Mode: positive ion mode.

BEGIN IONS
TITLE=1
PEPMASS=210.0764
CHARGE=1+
94.065 22 C6H8N+ loss of C4H4O4
121.086 5
122.060 10 C7H8NO+ loss of C3H4O3
136.078 6
150.055 100 C8H8NO2+ loss of C2H4O2
151.061 10
152.073 8
164.071 64 C9H10NO2+ loss of CH2O2
165.076 7
166.088 5
186.967 3
192.066 14 C10H10NO3+ loss of H2O
194.082 8
END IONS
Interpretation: The ion is C10H12NO4+. Confidence 1.00. Observed at 139 s.

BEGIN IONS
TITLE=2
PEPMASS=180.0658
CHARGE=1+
94.065 100 C6H8N+ loss of C3H2O3
95.068 8
111.968 5
120.044 3 C7H6NO+ loss of C2H4O2
136.076 17 C8H10NO+ loss of CO2
138.055 12 C7H8NO2+ loss of C2H2O
162.055 12 C9H8NO2+ loss of H2O
163.087 3
174.985 7
176.981 7
180.066 48 C9H10NO3+ precursor
END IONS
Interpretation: Putatively 4-Acetamidobenzoic acid (C9H9NO3, [M+H]+): CC(=O)Nc1ccc(C(=O)O)cc1. Compound class: Benzene and substituted derivatives. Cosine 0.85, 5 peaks. Observed at 115 s.

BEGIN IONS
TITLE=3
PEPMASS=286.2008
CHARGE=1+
60.081 11 C3H10N+
85.029 100 C4H5O2+
86.033 5
115.088 6
125.098 5
137.046 10
227.128 10 C12H19O4+ loss of C3H9N
286.200 34 C15H28NO4+ precursor
END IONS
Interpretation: Lipid: CAR 8:1 (C15H27NO4, [M+H]+). Observed at 179 s.

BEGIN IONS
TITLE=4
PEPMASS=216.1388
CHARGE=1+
155.073 9 C11H9N+•
173.084 7
188.110 5
194.946 7
201.115 79 C13H15NO+•
202.119 11
216.139 100 C14H18NO+ precursor
END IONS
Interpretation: The ion is C14H18NO+. This ion alone may not settle the call. Confidence 0.97. Observed at 159 s.

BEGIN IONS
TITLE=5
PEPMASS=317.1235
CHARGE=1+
86.097 8 C5H12N+
159.093 3
198.106 8
214.098 14 C12H12N3O+ loss of C3H5NO3
228.113 23 C13H14N3O+ loss of C2H3NO3
274.118 14 C14H16N3O3+ loss of HNCO
285.102 10
299.082 4
299.113 100 C15H15N4O3+ loss of H2O
300.116 26
317.126 5 C15H17N4O4+ precursor
END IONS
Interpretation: Ion C15H17N4O4+, likely [M+H]+ of C15H16N4O4; structure open. Likely class: Pteridines and derivatives. Confidence 0.94. Observed at 153 s.

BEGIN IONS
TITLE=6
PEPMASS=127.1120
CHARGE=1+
67.055 21 C5H7+ loss of C3H8O
69.070 32 C5H9+ loss of C3H6O
71.049 8 C4H7O+ loss of C4H8
81.070 6 C6H9+ loss of C2H6O
84.960 5
109.101 100 C8H13+ loss of H2O
110.105 12
127.112 4 C8H15O+ precursor
END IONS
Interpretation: The ion is C8H15O+. Confidence 1.00. Observed at 170 s.

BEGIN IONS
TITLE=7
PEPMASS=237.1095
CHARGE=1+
55.935 4
69.070 4
79.055 3
84.960 3
133.103 11
172.954 4
182.049 3
193.120 100 C10H18NaO2+ loss of CO2
194.126 17
201.924 3
203.941 4
213.926 19
231.938 3
END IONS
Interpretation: The ion is C11H18NaO4+. Confidence 0.93. Observed at 164 s.

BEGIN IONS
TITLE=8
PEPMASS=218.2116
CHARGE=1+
57.071 1 C4H9+ loss of C8H19NO2
70.066 3
71.086 2 C5H11+ loss of C7H17NO2
88.076 9
97.102 2 C7H13+ loss of C5H15NO2
102.092 3
106.086 6
125.097 1
126.897 1
154.943 2
164.109 4
172.953 9
174.186 1 C10H24NO+ loss of C2H4O
177.094 1
190.965 3
194.946 2
200.201 6 C12H26NO+ loss of H2O
203.113 3
203.146 3
218.211 100 C12H28NO2+ precursor
END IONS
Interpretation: The ion is C12H28NO2+. Confidence 0.98. Observed at 171 s.

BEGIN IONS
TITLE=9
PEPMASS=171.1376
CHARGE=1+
59.050 9 C3H7O+ loss of C7H12O
67.055 8 C5H7+ loss of C5H12O2
69.070 13 C5H9+ loss of C5H10O2
71.049 12 C4H7O+ loss of C6H12O
72.045 29
83.086 11 C6H11+ loss of C4H8O2
89.071 43
93.070 22 C7H9+ loss of C3H10O2
95.086 83 C7H11+ loss of C3H8O2
97.065 8 C6H9O+ loss of C4H10O
107.086 34 C8H11+ loss of C2H8O2
109.101 100 C8H13+ loss of C2H6O2
110.105 9
111.117 10 C8H15+ loss of C2H4O2
122.019 23
132.004 8
135.117 81 C10H15+ loss of 2 H2O
136.120 12
148.977 10
150.014 45
153.127 91 C10H17O+ loss of H2O
154.131 14
END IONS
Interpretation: Ion C10H19O2+, likely [M+H]+ of C10H18O2; structure open. Confidence 0.93. Observed at 191 s.

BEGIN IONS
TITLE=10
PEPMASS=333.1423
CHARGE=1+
55.019 3
185.099 6
226.074 26 C13H10N2O2+•
227.121 5
229.100 16
240.091 5
241.097 100 C14H13N2O2+ loss of C3H8O3
242.104 17 C11H16NO5+ loss of C6H5N
255.113 39 C15H15N2O2+ loss of C2H6O3
256.118 10
283.107 96 C16H15N2O3+ loss of CH6O2
284.109 24
289.181 3
301.117 45 C16H17N2O4+ loss of CH4O
302.125 15 C16H18N2O4+•
END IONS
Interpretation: Ion C17H21N2O5+, likely [M+H]+ of C17H20N2O5; structure open. Confidence 0.97. Observed at 184 s.

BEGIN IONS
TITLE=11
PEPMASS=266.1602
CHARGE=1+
55.055 10 C4H7+
83.050 11 C5H7O+ loss of C6H17NO5
97.065 7 C6H9O+ loss of C5H15NO5
98.985 12
111.044 78 C6H7O2+ loss of C5H17NO4
112.049 5
115.076 53 C6H11O2+ loss of C5H13NO4
129.055 37 C6H9O3+ loss of C5H15NO3
140.995 34
143.071 66 C7H11O3+ loss of C4H13NO3
155.071 33 C8H11O3+ loss of C3H13NO3
161.081 81 C7H13O4+ loss of C4H11NO2
162.086 11
168.990 29
173.081 32 C8H13O4+ loss of C3H11NO2
187.097 65 C9H15O4+ loss of C2H9NO2
188.102 5
199.098 9
217.107 100 C10H17O5+ loss of CH7NO
218.114 11
223.110 5
249.137 13
END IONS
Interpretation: Ion C11H24NO6+, likely [M+NH4]+ of C11H20O6; structure open. Confidence 0.98. Observed at 154 s.
Ranked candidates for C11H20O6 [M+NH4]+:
- 6-O-[2-(2-hydroxyethoxy)ethyl] 1-O-methyl hexanedioate, COC(=O)CCCCC(=O)OCCOCCO (in silico): 0.15
- O=C(O)CCCCCC(=O)OCCOCCO (in silico): 0.03
- something else: 0.82

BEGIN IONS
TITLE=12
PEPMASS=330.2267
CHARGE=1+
60.081 13 C3H10N+
67.055 15 C5H7+
85.028 30 C4H5O2+
109.101 100 C8H13+
110.106 9
127.112 51 C8H15O+
145.051 4
271.158 7
330.227 90 C17H32NO5+ precursor
END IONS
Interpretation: Ion C17H32NO5+, likely [M+H]+ of C17H31NO5; structure open. Confidence 0.90. Observed at 180 s.

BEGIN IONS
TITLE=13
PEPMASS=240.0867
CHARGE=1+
56.965 11
95.087 8 C7H11+ loss of C4H3NO5
105.071 7 C8H9+ loss of C3H5NO5
109.101 93 C8H13+ loss of C3HNO5
121.102 9 C9H13+ loss of C2HNO5
127.113 10
138.056 8 C7H8NO2+ loss of C4H6O3
152.070 53 C8H10NO2+ loss of C3H4O3
162.057 11
166.050 61 C8H8NO3+ loss of C3H6O2
179.044 35
180.066 100 C9H10NO3+ loss of C2H4O2
186.051 12
188.047 58 C11H8O3+•
194.084 30
195.057 11
197.055 31
209.053 11
217.962 12
218.061 27
222.078 9
224.002 7
END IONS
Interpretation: The ion is C11H14NO5+. Confidence 0.99. Observed at 173 s.

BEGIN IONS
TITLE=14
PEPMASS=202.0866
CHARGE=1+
84.960 3
112.112 23
129.139 30
133.052 6
134.060 100 C8H8NO+ loss of C4H4O
135.064 14
146.062 4
174.091 17 C11H12NO+ loss of CO
175.097 3
184.078 4
202.087 80 C12H12NO2+ precursor
END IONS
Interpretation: The ion is C12H12NO2+. Confidence 0.92. Observed at 155 s.
Ranked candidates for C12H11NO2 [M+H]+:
- 1H-indol-5-yl cyclopropanecarboxylate, O=C(Oc1ccc2[nH]ccc2c1)C1CC1: 0.08
- 1H-indol-3-yl but-2-enoate, CC=CC(=O)Oc1c[nH]c2ccccc12: 0.04
- something else: 0.88

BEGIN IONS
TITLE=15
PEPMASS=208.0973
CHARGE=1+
84.960 4
94.066 4
120.081 100 C8H10N+ loss of C3H4O3
121.084 12
149.060 7 C9H9O2+ loss of C2H5NO
150.055 18
162.091 13 C10H12NO+ loss of CH2O2
164.071 12
166.050 5
166.086 26 C9H12NO2+ loss of C2H2O
167.092 3
184.969 5
192.068 3
END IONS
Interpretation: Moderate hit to N-acetylphenylalanine, CC(=O)NC(Cc1ccccc1)C(=O)O; C11H13NO3 as [M+H]+. The formula is firmer than the structure. Belongs to Carboxylic acids and derivatives. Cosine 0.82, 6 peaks. Observed at 141 s.

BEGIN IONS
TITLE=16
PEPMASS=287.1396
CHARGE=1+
90.978 9
175.089 5
199.125 3
227.082 21 C13H11N2O2+ loss of C3H8O
227.118 41 C14H15N2O+ loss of C2H4O2
228.124 4
240.090 12 C14H12N2O2+•
255.088 6
255.112 100 C15H15N2O2+ loss of CH4O
256.116 20
287.143 7
END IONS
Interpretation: Ion C16H19N2O3+, likely [M+H]+ of C16H18N2O3; structure open. Confidence 0.92. Observed at 165 s.

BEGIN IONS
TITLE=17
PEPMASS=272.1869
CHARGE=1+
60.081 10 C3H10N+
83.086 9 C6H11+ loss of C8H15NO4
85.029 100 C4H5O2+ loss of C10H21NO2
86.033 4
111.082 5
213.112 24 C11H17O4+ loss of C3H9N
214.119 5
272.185 59 C14H26NO4+ precursor
END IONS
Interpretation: Level 3: CAR 7:1 | C14H25NO4 | [M+H]+. Observed at 141 s.

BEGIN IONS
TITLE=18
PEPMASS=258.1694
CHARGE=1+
60.082 8 C3H10N+ loss of C10H14O4
69.071 5 C5H9+ loss of C8H15NO4
85.028 100 C4H5O2+ loss of C9H19NO2
86.033 5
86.097 9 C5H12N+ loss of C8H12O4
104.107 31 C5H14NO+ loss of C8H10O3
124.077 8
144.104 3
179.120 6
184.074 4
199.096 10 C10H15O4+ loss of C3H9N
258.169 36 C13H24NO4+ precursor
END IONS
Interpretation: [M+H]+ of CAR 6:1, C13H23NO4 (rule-based lipid annotation). The chain is known only by its carbons and double bonds. Observed at 119 s.

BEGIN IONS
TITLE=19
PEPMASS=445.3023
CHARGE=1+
70.065 16 C4H8N+
72.081 38 C4H10N+
74.060 47 C3H8NO+
84.045 9 C4H6NO+
84.082 10 C5H10N+
86.097 100 C5H12N+
120.082 7
129.104 10
132.102 20 C6H14NO2+
162.024 8
179.050 5 C13H7O+
185.165 65 C10H21N2O+
186.171 10
187.147 13
201.127 9 C14H17O+
213.160 37 C11H21N2O2+
215.142 11
233.128 5 C13H17N2O2+
233.149 93 C10H21N2O4+
234.157 13
314.205 16
427.299 9
END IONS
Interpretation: Ion C21H41N4O6+, likely [M+H]+ of C21H40N4O6; structure open. Confidence 0.98. Observed at 152 s.

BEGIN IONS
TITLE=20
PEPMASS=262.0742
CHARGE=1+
170.081 100 C8H12NO3+ loss of C2H4O2S
171.085 15
174.059 16 C7H12NO2S+ loss of C3H4O3
202.054 29 C8H12NO3S+ loss of C2H4O2
216.069 35 C9H14NO3S+ loss of CH2O2
217.075 7
262.074 13 C10H16NO5S+ precursor
END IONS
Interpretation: Best ion formula, uncertain: C10H16NO5S+. Confidence 0.75. Observed at 164 s.

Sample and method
Organism: Mus musculus
Instrument: Q-Exactive
Preparation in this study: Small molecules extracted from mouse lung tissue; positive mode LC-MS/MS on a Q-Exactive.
This injection: medium: high-fat diet; material: lung tissue; method: positive mode LC-MS/MS, Q-Exactive; genotype: LDLR knockout
Dataset: Mouse Lung Tissue Extract
Accession: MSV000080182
